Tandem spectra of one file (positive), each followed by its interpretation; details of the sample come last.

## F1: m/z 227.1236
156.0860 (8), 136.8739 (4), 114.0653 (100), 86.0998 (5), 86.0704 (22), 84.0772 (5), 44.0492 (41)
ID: The ion is C8H15N6O2+. Observed at 0.6 min.
Fragment ions: 44.0492 = C2H6N+ | 86.0704 = C3H8N3+ | 114.0653 = C4H8N3O+ | 156.0860 = C5H10N5O+

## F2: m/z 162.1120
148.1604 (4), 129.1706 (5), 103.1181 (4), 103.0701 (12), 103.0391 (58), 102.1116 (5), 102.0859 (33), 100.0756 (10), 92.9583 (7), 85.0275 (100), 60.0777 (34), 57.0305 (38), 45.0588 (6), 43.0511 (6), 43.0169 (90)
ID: [M+H]+, C7H15NO3, C[N+](C)(C)CC(O)CC(=O)[O-], Carnitine [level 2] No standard was run, so an isomer is possible. (Organonitrogen compounds). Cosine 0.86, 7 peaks. Observed at 0.8 min.
Fragment ions: 43.0169 = C2H3O+ | 85.0275 = C4H5O2+ acylcarnitine marker | 103.0391 = C4H7O3+

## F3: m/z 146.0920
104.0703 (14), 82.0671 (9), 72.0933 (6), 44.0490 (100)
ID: C5H12N3O2+; most likely C5H11N3O2 as [M+H]+. No structure assigned. Likely class: Carboxylic acids and derivatives. Observed at 0.8 min.
Candidates for C5H11N3O2 [M+H]+, with the chance of each: Creatine methyl ester, COC(=O)CN(C)C(=N)N: 13% | 3-[carbamimidoyl(methyl)amino]propanoic acid, CN(CCC(=O)O)C(=N)N: 7% | something else: 80%
Fragment ions: 44.0490 = C2H6N+ | 104.0703 = C4H10NO2+

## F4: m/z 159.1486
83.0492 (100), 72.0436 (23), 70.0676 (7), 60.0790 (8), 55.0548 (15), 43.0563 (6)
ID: The ion is C8H19N2O+. Observed at 0.9 min.
Candidates for C8H19N2O [M]+, with the chance of each: (5-amino-5-oxopentyl)-trimethylazanium, C[N+](C)(C)CCCCC(N)=O: 7% | (5-amino-5-oxopentan-2-yl)-trimethylazanium, CC(CCC(N)=O)[N+](C)(C)C: 4% | CC(CC(N)=O)C[N+](C)(C)C (in silico): 3% | something else: 86%
Fragment ions: 55.0548 = C4H7+ | 72.0436 = C3H6NO+ | 83.0492 = C5H7O+

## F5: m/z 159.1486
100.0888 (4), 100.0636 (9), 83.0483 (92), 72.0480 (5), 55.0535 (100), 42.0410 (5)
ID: C8H19N2O+; most likely C8H18N2O as [M+H]+. No structure assigned. Observed at 1.1 min.
Fragment ions: 55.0535 = C4H7+ | 83.0483 = C5H7O+

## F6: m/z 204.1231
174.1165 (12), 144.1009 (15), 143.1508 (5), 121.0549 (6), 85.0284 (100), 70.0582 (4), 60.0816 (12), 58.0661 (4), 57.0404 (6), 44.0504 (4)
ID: The ion is C9H18NO4+. Observed at 1.2 min.
Fragment ions: 44.0504 = C2H6N+ | 58.0661 = C3H8N+ | 60.0816 = C3H10N+ | 85.0284 = C4H5O2+ | 144.1009 = C7H14NO2+

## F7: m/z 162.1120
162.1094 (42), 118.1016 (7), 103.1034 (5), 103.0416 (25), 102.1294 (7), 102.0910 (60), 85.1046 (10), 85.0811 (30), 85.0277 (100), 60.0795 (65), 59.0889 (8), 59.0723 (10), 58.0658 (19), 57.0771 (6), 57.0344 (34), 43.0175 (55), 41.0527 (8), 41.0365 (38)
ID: The ion is C7H16NO3+. Likely class: Organonitrogen compounds. Observed at 1.2 min.
Fragment ions: 43.0175 = C2H3O+ | 57.0344 = C3H5O+ | 58.0658 = C3H8N+ | 60.0795 = C3H10N+ | 85.0277 = C4H5O2+ | 102.0910 = C5H12NO+

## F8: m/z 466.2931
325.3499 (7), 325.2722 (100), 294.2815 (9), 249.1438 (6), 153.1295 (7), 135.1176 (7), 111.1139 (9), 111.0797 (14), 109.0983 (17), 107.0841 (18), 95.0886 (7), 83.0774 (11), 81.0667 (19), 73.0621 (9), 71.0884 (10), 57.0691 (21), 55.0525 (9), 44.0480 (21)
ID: Level 3: LPE 17:1 | C22H44NO7P | [M+H]+. The chain is known only by its carbons and double bonds. Observed at 1.3 min.
Fragment ions: 44.0480 = C2H6N+ | 57.0691 = C4H9+ | 107.0841 = C8H11+ | 111.0797 = C7H11O+ | 135.1176 = C10H15+ | 325.2722 = C20H37O3+

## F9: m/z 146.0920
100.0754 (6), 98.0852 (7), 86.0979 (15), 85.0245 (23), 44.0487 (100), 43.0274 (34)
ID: C5H12N3O2+; most likely C5H11N3O2 as [M+H]+. No structure assigned. Likely class: Carboxylic acids and derivatives. Observed at 1.4 min.
Fragment ions: 44.0487 = C2H6N+

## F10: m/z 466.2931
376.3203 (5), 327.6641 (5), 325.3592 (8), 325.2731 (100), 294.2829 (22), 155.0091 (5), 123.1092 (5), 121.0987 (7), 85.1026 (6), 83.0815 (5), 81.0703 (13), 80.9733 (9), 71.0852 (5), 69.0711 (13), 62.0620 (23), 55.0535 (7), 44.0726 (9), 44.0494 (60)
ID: Lipid: LPE 17:1 (C22H44NO7P, [M+H]+). Observed at 1.5 min.
Fragment ions: 44.0494 = C2H6N+ | 55.0535 = C4H7+ | 71.0852 = C5H11+ | 80.9733 = H2O3P+ | 81.0703 = C6H9+ | 155.0091 = C3H8O5P+ | 325.2731 = C20H37O3+

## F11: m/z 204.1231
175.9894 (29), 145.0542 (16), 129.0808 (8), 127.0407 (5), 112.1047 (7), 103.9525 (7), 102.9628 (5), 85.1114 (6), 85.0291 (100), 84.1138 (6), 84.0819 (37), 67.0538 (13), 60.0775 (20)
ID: The ion is C9H18NO4+. Observed at 1.5 min.
Fragment ions: 67.0538 = C5H7+ | 85.0291 = C4H5O2+

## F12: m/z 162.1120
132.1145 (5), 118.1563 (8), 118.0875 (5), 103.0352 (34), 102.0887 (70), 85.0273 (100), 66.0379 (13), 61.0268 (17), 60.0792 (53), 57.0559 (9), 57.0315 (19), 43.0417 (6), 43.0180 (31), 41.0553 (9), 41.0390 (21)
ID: The ion is C7H16NO3+. Likely class: Organonitrogen compounds. Observed at 1.6 min.
Fragment ions: 41.0390 = C3H5+ | 43.0180 = C2H3O+ | 60.0792 = C3H10N+ | 61.0268 = C2H5O2+ | 85.0273 = C4H5O2+

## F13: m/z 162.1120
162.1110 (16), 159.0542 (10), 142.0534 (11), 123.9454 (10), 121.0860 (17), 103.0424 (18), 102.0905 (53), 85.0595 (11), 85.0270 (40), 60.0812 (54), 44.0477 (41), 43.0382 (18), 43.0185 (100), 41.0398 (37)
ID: The ion is C7H16NO3+. Observed at 2.0 min.
Fragment ions: 43.0185 = C2H3O+ | 60.0812 = C3H10N+ | 85.0270 = C4H5O2+ | 102.0905 = C5H12NO+ | 121.0860 = C5H13O3+ | 162.1110 = C7H16NO3+ precursor

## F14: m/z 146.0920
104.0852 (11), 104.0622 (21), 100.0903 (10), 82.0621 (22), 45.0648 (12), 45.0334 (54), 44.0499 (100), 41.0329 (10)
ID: C5H12N3O2+; most likely C5H11N3O2 as [M+H]+. No structure assigned. Observed at 2.1 min.
Fragment ions: 44.0499 = C2H6N+ | 45.0334 = C2H5O+

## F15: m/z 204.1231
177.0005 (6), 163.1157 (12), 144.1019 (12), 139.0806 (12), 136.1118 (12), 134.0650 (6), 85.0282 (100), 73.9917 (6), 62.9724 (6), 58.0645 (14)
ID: The ion is C9H18NO4+. Observed at 2.2 min.
Fragment ions: 58.0645 = C3H8N+ | 85.0282 = C4H5O2+ | 144.1019 = C7H14NO2+

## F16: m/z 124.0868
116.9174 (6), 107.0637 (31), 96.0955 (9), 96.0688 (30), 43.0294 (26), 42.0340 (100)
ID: C6H10N3+; most likely C6H9N3 as [M+H]+. No structure assigned. Observed at 2.2 min.
Candidates for C6H9N3 [M+H]+, with the chance of each: benzene-1,3,5-triamine, Nc1cc(N)cc(N)c1: 44% | benzene-1,2,4-triamine, Nc1ccc(N)c(N)c1: 6% | something else: 50%
Fragment ions: 42.0340 = C2H4N+

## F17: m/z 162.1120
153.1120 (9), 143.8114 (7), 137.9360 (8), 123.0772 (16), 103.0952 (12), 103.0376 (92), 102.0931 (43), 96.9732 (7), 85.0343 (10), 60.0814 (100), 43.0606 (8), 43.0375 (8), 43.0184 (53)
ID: The ion is C7H16NO3+. Observed at 2.3 min.
Fragment ions: 43.0184 = C2H3O+ | 60.0814 = C3H10N+ | 103.0376 = C4H7O3+

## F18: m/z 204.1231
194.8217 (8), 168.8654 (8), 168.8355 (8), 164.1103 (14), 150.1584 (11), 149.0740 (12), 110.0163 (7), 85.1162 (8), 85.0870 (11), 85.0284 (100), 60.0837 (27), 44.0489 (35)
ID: The ion is C9H18NO4+. Observed at 2.3 min.
Fragment ions: 44.0489 = C2H6N+ | 85.0284 = C4H5O2+

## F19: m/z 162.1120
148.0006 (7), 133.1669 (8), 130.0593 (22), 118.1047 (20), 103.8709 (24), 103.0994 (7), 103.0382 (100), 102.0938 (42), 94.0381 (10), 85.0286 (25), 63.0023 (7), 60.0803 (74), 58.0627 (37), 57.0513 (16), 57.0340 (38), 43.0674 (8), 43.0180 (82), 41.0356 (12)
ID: The ion is C7H16NO3+. Observed at 2.4 min.
Fragment ions: 43.0180 = C2H3O+ | 57.0340 = C3H5O+ | 60.0803 = C3H10N+ | 85.0286 = C4H5O2+ | 103.0382 = C4H7O3+

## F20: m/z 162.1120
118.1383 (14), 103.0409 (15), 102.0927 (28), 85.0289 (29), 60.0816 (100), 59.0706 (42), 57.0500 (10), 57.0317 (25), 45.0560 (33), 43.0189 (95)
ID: Neutral formula C7H15NO3 ([M+H]+); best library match Carnitine, SMILES C(O)(CC(=O)[O-])C[N+](C)(C)C. Stereochemistry is not determined. Class: Organonitrogen compounds. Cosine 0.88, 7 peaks. Observed at 2.9 min.
Fragment ions: 43.0189 = C2H3O+ | 60.0816 = C3H10N+ protonated trimethylamine | 85.0289 = C4H5O2+ acylcarnitine marker

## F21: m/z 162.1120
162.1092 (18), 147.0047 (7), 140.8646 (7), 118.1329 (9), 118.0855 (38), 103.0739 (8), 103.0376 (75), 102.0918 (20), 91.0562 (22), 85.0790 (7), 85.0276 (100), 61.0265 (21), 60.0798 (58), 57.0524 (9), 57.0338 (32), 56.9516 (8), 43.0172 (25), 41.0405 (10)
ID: The ion is C7H16NO3+. Observed at 3.0 min.
Fragment ions: 43.0172 = C2H3O+ | 57.0338 = C3H5O+ | 60.0798 = C3H10N+ | 85.0276 = C4H5O2+ | 102.0918 = C5H12NO+ | 103.0376 = C4H7O3+ | 103.0739 = C5H11O2+ | 118.0855 = C5H12NO2+

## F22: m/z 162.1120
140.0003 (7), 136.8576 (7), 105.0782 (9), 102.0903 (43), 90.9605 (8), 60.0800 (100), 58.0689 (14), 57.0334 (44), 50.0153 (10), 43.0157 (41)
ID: The ion is C7H16NO3+. Observed at 3.3 min.
Fragment ions: 57.0334 = C3H5O+ | 60.0800 = C3H10N+ | 102.0903 = C5H12NO+

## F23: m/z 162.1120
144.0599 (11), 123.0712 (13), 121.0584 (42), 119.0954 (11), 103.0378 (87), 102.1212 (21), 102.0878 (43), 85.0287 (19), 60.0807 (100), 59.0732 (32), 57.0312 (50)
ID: The ion is C7H16NO3+. Observed at 3.6 min.
Fragment ions: 60.0807 = C3H10N+ | 85.0287 = C4H5O2+ | 103.0378 = C4H7O3+

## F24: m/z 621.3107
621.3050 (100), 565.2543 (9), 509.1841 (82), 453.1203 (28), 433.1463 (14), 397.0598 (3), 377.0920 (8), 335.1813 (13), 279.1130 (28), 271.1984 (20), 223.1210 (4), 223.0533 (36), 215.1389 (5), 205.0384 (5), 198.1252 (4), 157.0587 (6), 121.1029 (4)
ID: C33H51O7P2+; most likely C33H50O7P2 as [M+H]+. No structure assigned. Likely class: Benzene and substituted derivatives. Observed at 3.8 min.
Candidates for C33H50O7P2 [M+H]+, with the chance of each: CC(C)(C)c1ccc(OP2OCC3(CO2)COP(=O)(Oc2ccc(C(C)(C)C)cc2C(C)(C)C)OC3)c(C(C)(C)C)c1: 30% | CC(C)(C)c1ccc(OP2(=O)OCC3(CO2)COP(=O)(c2ccc(C(C)(C)C)cc2C(C)(C)C)OC3)c(C(C)(C)C)c1 (in silico): 4% | something else: 66%
Fragment ions: 205.0384 = C4H15O5P2+ | 377.0920 = C15H23O7P2+ | 397.0598 = C17H19O7P2+ | 453.1203 = C21H27O7P2+ | 509.1841 = C25H35O7P2+ | 621.3050 = C33H51O7P2+ precursor

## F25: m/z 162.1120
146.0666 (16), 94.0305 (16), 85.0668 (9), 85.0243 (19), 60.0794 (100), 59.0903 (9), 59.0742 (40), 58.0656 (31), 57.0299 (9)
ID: The ion is C7H16NO3+. Observed at 4.2 min.
Fragment ions: 58.0656 = C3H8N+ | 60.0794 = C3H10N+

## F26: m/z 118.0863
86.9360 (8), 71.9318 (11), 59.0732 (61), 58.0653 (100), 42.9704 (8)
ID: The ion is C5H12NO2+. Likely class: Carboxylic acids and derivatives. Observed at 4.3 min.
Fragment ions: 58.0653 = C3H8N+

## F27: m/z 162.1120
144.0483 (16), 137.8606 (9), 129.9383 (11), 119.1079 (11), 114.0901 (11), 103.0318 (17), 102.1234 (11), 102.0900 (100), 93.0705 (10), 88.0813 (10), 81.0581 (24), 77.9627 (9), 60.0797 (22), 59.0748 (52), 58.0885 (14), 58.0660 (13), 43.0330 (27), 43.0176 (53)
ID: The ion is C7H16NO3+. Observed at 4.5 min.
Fragment ions: 43.0176 = C2H3O+ | 58.0660 = C3H8N+ | 102.0900 = C5H12NO+ | 114.0901 = C6H12NO+

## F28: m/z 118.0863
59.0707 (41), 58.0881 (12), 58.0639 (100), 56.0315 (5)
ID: The ion is C5H12NO2+. Observed at 4.6 min.
Fragment ions: 58.0639 = C3H8N+

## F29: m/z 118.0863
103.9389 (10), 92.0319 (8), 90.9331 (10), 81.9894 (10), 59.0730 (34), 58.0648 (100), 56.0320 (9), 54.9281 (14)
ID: The ion is C5H12NO2+. Likely class: Carboxylic acids and derivatives. Observed at 5.0 min.
Fragment ions: 58.0648 = C3H8N+

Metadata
Study design: Urine metabolomics of patients with minimal change disease and focal segmental glomerulosclerosis compared with healthy controls, to understand glomerular disease pathophysiology. These runs are pooled urine samples per group acquired for MS/MS in positive mode.
Preparation in this study: Urine frozen at -80 C; analysed by Q-TOF LC-MS/MS in positive mode; pooled group samples injected at two volumes.
Method: Q-TOF LC-MS/MS positive mode
Run type: pooled QC
Data set: Metabolomics Workbench ST000329 - GNPS - Minimal change disease and focal segmental sclerosis in urine
Keywords: Metabolomics Workbench, ST000329, Metabolomics
MassIVE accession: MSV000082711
